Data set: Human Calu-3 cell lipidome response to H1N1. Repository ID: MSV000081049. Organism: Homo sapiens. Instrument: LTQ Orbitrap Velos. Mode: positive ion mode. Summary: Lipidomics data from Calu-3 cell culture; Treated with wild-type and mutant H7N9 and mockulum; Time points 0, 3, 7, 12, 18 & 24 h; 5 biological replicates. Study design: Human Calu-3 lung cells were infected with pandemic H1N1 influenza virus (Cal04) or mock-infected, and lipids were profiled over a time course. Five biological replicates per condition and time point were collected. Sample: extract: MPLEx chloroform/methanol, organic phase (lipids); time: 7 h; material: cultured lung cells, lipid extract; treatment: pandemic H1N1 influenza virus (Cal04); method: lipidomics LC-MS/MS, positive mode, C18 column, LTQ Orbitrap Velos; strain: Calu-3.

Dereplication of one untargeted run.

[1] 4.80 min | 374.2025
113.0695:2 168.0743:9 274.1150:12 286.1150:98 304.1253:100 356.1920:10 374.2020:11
Formula C21H25F2N3O ([M+H]+), rings plus double bonds: 10. No structure assigned.
Peaks: 274.1150: C15H14F2N3+ | 286.1150: C16H14F2N3+ loss of C5H12O | 304.1253: C16H16F2N3O+ loss of C5H10 | 356.1920: C21H24F2N3+ loss of H2O | 374.2020: precursor

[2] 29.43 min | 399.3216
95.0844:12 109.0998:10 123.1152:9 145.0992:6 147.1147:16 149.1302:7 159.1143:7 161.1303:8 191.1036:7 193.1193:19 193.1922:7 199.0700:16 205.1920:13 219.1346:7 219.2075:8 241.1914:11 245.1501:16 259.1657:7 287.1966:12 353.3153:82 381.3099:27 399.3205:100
Formula C22H42N2O4 ([M+H]+), rings plus double bonds: 3. No structure assigned.
Peaks: 191.1036: C7H15N2O4+ | 193.1193: C7H17N2O4+ | 205.1920: C10H25N2O2+ | 219.1346: C9H19N2O4+ | 219.2075: C11H27N2O2+ | 241.1914: C13H25N2O2+ | 245.1501: C11H21N2O4+ | 259.1657: C12H23N2O4+ | 287.1966: C14H27N2O4+ | 353.3153: C21H41N2O2+ loss of CH2O2 | 381.3099: C22H41N2O3+ loss of H2O | 399.3205: precursor

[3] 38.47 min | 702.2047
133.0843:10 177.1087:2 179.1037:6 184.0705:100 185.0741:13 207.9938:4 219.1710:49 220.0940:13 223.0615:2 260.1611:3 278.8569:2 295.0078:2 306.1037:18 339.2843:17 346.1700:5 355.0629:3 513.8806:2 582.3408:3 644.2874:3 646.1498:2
Ion C31H36ClF3N3O10+; neutral C31H35ClF3N3O10, RDBE 14; structure open.
Peaks: 179.1037: C9H14F3+ | 219.1710: C10H23N2O3+
